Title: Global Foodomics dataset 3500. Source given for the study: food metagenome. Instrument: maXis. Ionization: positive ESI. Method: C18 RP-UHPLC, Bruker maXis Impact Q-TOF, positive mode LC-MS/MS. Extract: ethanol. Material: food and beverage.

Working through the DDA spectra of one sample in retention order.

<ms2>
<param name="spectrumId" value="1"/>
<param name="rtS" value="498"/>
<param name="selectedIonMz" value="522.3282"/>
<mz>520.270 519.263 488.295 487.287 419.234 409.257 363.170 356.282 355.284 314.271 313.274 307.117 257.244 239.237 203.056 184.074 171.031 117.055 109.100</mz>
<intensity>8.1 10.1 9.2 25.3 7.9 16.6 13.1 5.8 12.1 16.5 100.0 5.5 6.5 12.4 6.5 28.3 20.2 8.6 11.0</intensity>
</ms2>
Not annotated.

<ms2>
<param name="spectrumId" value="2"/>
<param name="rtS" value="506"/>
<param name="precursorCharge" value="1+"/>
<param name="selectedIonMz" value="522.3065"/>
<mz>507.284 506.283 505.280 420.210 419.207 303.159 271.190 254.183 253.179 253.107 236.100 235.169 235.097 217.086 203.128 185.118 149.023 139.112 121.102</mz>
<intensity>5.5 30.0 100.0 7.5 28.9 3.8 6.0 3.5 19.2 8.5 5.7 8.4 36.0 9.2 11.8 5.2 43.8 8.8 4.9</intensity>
<label>"" "" "C28H41O8+ loss of NH3" "" "C23H31O7+ loss of C5H13NO" "" "C15H27O4+" "" "C15H25O3+" "C13H17O5+" "" "C15H23O2+" "C13H15O4+" "C13H13O3+" "C10H19O4+" "C10H17O3+" "C8H5O3+" "C9H15O+" "C9H13+"</label>
</ms2>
Likely formula C28H40O8 ([M+NH4]+, ion C28H44NO8+). Class: Carboxylic acids and derivatives. (p = 0.96).
Structure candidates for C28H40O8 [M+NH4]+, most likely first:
- CC1(C)COC(=O)CCCCCCCCC(=O)OCC(C)(C)COC(=O)c2cccc(c2)C(=O)OC1, p=0.21
- something else, p=0.79

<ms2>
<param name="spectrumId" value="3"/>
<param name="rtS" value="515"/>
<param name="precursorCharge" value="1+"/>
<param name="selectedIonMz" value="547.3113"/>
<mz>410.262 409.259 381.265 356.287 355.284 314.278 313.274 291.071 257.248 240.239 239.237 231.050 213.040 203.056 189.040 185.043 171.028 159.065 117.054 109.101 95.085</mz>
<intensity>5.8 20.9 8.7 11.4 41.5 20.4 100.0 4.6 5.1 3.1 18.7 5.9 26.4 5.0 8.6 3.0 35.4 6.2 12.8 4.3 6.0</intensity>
<label>"" "C23H37O6+ loss of C4H10O5" "C22H37O5+ loss of C5H10O6" "" "C21H39O4+ loss of C6H8O7" "" "C19H37O3+" "C11H15O9+" "C16H33O2+" "" "C16H31O+" "C9H11O7+" "C9H9O6+" "C8H11O6+" "C7H9O6+" "" "C7H7O5+" "C7H11O4+" "C5H9O3+" "C8H13+" "C7H11+"</label>
</ms2>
Likely formula C27H46O11 ([M+H]+, ion C27H47O11+). Class: Carboxylic acids and derivatives. (p = 0.99).
Structure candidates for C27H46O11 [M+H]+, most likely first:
- CCCCCCCCCCCCCCCC(=O)OCC(CO)OC(=O)C(OC(C)=O)C(OC(C)=O)C(=O)O, p=0.07
- CCCCCCCCCCCCCCCC(=O)OCC(O)COC(=O)C(OC(C)=O)C(OC(C)=O)C(=O)O, p=0.05
- something else, p=0.88

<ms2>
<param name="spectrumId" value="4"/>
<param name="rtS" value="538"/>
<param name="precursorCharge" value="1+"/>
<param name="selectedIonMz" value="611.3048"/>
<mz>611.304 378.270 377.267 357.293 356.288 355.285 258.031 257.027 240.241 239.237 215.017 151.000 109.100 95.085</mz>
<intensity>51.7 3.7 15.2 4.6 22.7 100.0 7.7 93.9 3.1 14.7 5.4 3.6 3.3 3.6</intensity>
<label>"C29H48NaO12+ (precursor)" "" "C21H38NaO4+" "" "" "C21H39O4+" "" "C8H10NaO8+" "" "C16H31O+" "C6H8NaO7+" "" "" ""</label>
</ms2>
Likely formula C29H48O12 ([M+Na]+, ion C29H48NaO12+). Class: Carboxylic acids and derivatives. (p = 0.91).
Structure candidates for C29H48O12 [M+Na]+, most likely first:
- CCCCCCCCCCCCCCCC(=O)OCC(COC(=O)C(OC(C)=O)C(OC(C)=O)C(=O)O)OC(C)=O (in silico), p=0.16
- CCCCCCCCCCCCCCCC(=O)OC(COC(C)=O)COC(=O)C(OC(C)=O)C(OC(C)=O)C(=O)O (in silico), p=0.05
- something else, p=0.79

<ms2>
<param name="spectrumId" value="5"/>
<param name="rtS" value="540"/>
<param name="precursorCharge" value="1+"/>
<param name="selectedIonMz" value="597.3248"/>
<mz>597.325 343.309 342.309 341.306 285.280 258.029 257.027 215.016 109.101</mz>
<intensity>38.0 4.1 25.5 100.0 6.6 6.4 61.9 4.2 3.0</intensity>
<label>"C29H50NaO11+ (precursor)" "" "" "C21H41O3+" "C18H37O2+" "" "C8H10NaO8+" "C6H8NaO7+" ""</label>
</ms2>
Likely formula C29H50O11 ([M+Na]+, ion C29H50NaO11+). Class: Carboxylic acids and derivatives. (p = 0.96).
Structure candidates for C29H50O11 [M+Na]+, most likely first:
- CCCCCCCCCCCCCCCCCC(=O)OCC(O)COC(=O)C(OC(C)=O)C(OC(C)=O)C(=O)O, p=0.24
- CCCCCCCCCCCCCCCCCC(=O)OCC(CO)OC(=O)C(OC(C)=O)C(OC(C)=O)C(=O)O, p=0.13
- CCCCCCCCCCCCCCCCCC(=O)OCC(O)COC(=O)C(OC(C)=O)C(OCC=O)C(=O)O, p=0.05
- something else, p=0.58

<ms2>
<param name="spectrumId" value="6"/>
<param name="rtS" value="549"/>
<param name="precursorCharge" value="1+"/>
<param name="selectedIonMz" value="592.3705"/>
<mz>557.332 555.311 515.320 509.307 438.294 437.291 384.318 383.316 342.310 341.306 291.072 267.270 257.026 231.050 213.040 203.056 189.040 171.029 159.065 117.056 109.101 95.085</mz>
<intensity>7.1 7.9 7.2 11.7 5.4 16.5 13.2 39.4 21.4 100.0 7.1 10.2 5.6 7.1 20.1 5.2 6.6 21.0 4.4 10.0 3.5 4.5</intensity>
<label>"C29H49O10+ loss of H2O + NH3" "" "C27H47O9+ loss of C2H7NO2" "" "" "" "" "C23H43O4+" "" "C21H41O3+" "C11H15O9+" "" "" "C9H11O7+" "C9H9O6+" "C8H11O6+" "C7H9O6+" "C7H7O5+" "C7H11O4+" "C5H9O3+" "" "C7H11+"</label>
</ms2>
Likely formula C29H50O11 ([M+NH4]+, ion C29H54NO11+). Class: Carboxylic acids and derivatives. (p = 0.98).
Structure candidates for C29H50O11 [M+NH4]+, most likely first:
- CCCCCCCCCCCCCCCCCC(=O)OCC(O)COC(=O)C(OC(C)=O)C(OC(C)=O)C(=O)O, p=0.06
- CCCCCCCCCCCCCCCCCC(=O)OCC(CO)OC(=O)C(OC(C)=O)C(OC(C)=O)C(=O)O, p=0.04
- CCCCCCCCCCCCCCCCCC(=O)OCC(COC(=O)CC(O)(CC(=O)O)C(=O)O)OC(C)=O (in silico), p=0.04
- something else, p=0.86

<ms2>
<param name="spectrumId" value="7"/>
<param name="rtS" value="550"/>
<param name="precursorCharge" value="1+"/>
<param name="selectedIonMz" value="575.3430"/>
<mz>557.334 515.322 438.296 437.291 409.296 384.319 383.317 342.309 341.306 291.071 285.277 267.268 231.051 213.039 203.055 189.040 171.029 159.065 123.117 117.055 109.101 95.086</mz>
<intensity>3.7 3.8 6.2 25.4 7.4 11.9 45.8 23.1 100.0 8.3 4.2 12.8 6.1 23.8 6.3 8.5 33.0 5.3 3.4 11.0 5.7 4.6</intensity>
<label>"" "" "" "C25H41O6+ loss of C4H10O5" "C24H41O5+ loss of C5H10O6" "" "C23H43O4+ loss of C6H8O7" "" "C21H41O3+" "C11H15O9+" "" "C18H35O+" "C9H11O7+" "C9H9O6+" "C8H11O6+" "C7H9O6+" "C7H7O5+" "C7H11O4+" "" "C5H9O3+" "C8H13+" "C7H11+"</label>
</ms2>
Likely formula C29H50O11 ([M+H]+, ion C29H51O11+). Class: Carboxylic acids and derivatives. (p = 1.00).
Structure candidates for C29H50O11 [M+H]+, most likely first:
- CCCCCCCCCCCCCCCCCC(=O)OCC(O)COC(=O)C(OC(C)=O)C(OC(C)=O)C(=O)O, p=0.08
- CCCCCCCCCCCCCCCCCC(=O)OCC(CO)OC(=O)C(OC(C)=O)C(OC(C)=O)C(=O)O, p=0.07
- CCCCCCCCCCCCCCCCCC(=O)OCC(COC(C)=O)OC(=O)CC(O)(CC(=O)O)C(=O)O (in silico), p=0.04
- CCCCCCCCCCCCCCCCCC(=O)OCC(COC(=O)CC(O)(CC(=O)O)C(=O)O)OC(C)=O (in silico), p=0.03
- something else, p=0.78

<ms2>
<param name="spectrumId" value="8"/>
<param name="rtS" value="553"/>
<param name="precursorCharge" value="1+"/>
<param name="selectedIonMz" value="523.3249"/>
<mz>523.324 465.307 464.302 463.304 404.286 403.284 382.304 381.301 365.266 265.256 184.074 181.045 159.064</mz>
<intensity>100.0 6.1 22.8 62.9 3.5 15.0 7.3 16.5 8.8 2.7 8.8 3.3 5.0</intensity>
<label>"C27H48NaO8+ (precursor)" "" "" "C25H44NaO6+ loss of C2H4O2" "" "" "" "C23H41O4+ loss of C4H7NaO4" "C20H38NaO4+ loss of C7H10O4" "" "" "" ""</label>
</ms2>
Ion formula C27H48NaO8+; adduct and structure open. (p = 1.00)

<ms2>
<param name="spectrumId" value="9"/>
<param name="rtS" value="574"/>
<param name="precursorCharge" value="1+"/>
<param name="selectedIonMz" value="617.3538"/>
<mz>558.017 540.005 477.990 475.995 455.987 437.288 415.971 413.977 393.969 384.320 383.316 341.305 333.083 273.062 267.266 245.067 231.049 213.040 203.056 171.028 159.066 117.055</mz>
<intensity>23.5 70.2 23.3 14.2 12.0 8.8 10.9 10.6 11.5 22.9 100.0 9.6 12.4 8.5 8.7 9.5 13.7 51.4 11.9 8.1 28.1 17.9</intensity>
<label>"" "" "" "" "" "" "" "" "" "" "C23H43O4+" "C21H41O3+" "C13H17O10+" "C11H13O8+" "" "C10H13O7+" "" "C9H9O6+" "C8H11O6+" "C7H7O5+" "C7H11O4+" "C5H9O3+"</label>
</ms2>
Likely formula C31H52O12 ([M+H]+, ion C31H53O12+). Class: Carboxylic acids and derivatives. (p = 0.96).
Structure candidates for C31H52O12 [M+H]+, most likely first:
- CCCCCCCCCCCCCCCCCC(=O)OCC(COC(=O)C(OC(C)=O)C(OC(C)=O)C(=O)O)OC(C)=O, p=0.29
- something else, p=0.71

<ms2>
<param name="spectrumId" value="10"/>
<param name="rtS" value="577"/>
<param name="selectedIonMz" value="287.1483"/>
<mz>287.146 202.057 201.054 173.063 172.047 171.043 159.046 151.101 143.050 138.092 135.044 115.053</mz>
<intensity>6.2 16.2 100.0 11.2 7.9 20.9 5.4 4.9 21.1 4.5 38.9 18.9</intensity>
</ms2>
Unknown.

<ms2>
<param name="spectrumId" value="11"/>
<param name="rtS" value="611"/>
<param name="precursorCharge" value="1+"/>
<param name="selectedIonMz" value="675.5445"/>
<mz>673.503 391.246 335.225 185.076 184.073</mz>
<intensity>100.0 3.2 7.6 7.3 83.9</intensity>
<label>"" "" "" "" "C5H15NO4P+"</label>
</ms2>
Fragments are those of a sphingomyelin. Mass fits SM 32:1;O2, C37H75N2O6P, as [M+H]+. Sum composition; the individual chains are not resolved.

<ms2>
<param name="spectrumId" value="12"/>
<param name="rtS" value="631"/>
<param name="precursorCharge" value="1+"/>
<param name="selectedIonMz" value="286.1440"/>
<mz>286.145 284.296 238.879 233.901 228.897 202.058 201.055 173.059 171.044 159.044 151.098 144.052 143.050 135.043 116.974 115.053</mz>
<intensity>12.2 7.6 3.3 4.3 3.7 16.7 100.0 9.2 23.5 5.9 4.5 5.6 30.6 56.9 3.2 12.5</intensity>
<label>"C17H20NO3+ (precursor)" "" "" "" "" "" "C12H9O3+ loss of C5H11N" "C11H9O2+ loss of C6H11NO" "C11H7O2+ loss of C6H13NO" "C10H7O2+ loss of C7H13NO" "" "" "C10H7O+ loss of C7H13NO2" "C8H7O2+ loss of C9H13NO" "" "C9H7+ loss of C8H13NO3"</label>
</ms2>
Ion formula C17H20NO3+; adduct and structure open. Class: Benzodioxoles. (p = 1.00)

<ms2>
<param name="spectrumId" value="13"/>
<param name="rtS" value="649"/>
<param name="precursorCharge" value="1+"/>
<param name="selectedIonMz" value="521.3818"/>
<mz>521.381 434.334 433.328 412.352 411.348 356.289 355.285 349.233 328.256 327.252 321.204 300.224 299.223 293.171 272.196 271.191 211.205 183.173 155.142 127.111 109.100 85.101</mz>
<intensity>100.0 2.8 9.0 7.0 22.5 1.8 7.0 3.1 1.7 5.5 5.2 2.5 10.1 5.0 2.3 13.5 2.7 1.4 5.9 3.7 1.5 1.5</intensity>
<label>"C29H54NaO6+ (precursor)" "" "C25H46NaO4+ loss of C4H8O2" "" "C25H47O4+ loss of C4H7NaO2" "" "C21H39O4+ loss of C8H15NaO2" "" "" "C17H36NaO4+ loss of C12H18O2" "C17H30NaO4+" "" "C17H31O4+" "" "" "C15H27O4+" "C14H27O+" "" "C10H19O+" "C8H15O+" "" "C6H13+"</label>
</ms2>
Likely formula C29H54O6 ([M+Na]+, ion C29H54NaO6+). Class: Glycerolipids. (p = 0.99)

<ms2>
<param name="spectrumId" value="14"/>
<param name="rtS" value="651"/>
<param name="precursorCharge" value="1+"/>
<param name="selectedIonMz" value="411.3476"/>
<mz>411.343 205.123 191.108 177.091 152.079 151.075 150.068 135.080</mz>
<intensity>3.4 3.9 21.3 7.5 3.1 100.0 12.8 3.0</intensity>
<label>"C25H47O4+ (precursor)" "" "" "C11H13O2+" "" "C9H11O2+" "C9H10O2+•" ""</label>
</ms2>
Ion formula C25H47O4+; adduct and structure open. May be an in-source fragment. (p = 0.91)

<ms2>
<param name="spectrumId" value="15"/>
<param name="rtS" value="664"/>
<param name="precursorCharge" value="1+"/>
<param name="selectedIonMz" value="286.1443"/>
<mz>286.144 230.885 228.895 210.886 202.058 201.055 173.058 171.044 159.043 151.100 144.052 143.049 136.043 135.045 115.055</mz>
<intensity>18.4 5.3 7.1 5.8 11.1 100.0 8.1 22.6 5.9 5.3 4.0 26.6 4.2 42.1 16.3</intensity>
<label>"C17H20NO3+ (precursor)" "" "" "" "" "C12H9O3+ loss of C5H11N" "" "C11H7O2+ loss of C6H13NO" "C10H7O2+ loss of C7H13NO" "" "" "C10H7O+ loss of C7H13NO2" "" "C8H7O2+ loss of C9H13NO" "C9H7+ loss of C8H13NO3"</label>
</ms2>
Ion formula C17H20NO3+; adduct and structure open. Class: Benzodioxoles. (p = 1.00)

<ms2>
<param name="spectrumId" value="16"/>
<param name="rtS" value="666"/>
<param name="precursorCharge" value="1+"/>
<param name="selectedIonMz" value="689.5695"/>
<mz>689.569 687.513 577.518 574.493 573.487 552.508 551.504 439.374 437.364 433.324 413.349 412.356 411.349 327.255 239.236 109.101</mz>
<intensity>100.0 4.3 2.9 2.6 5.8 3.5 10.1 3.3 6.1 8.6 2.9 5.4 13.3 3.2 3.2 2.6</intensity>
<label>"C41H78NaO6+ (precursor)" "" "" "" "C35H66NaO4+ loss of C6H12O2" "" "" "C25H52NaO4+" "C27H49O4+" "" "" "" "C25H47O4+" "C19H35O4+" "C16H31O+" "C8H13+"</label>
</ms2>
Likely formula C41H78O6 ([M+Na]+, ion C41H78NaO6+). Class: Glycerolipids. (p = 0.93)

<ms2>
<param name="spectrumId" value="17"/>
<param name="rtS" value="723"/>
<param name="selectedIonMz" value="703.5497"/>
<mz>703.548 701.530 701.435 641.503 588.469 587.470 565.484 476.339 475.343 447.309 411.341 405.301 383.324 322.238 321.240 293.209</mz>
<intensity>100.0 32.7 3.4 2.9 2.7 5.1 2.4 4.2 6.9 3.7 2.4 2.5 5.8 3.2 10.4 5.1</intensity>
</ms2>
Unknown.

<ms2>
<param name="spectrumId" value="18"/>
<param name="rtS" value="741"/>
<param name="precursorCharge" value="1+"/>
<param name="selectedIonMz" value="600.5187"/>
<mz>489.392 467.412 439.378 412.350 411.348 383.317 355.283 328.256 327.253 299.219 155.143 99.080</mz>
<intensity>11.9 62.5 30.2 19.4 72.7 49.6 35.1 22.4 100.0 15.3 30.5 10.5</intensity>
<label>"" "" "C27H51O4+ loss of C8H19NO2" "" "C25H47O4+ loss of C10H23NO2" "C23H43O4+" "C21H39O4+" "" "C19H35O4+" "" "C10H19O+" "C6H11O+"</label>
</ms2>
Ion formula C35H70NO6+; adduct and structure open. Class: Glycerolipids. (p = 1.00)
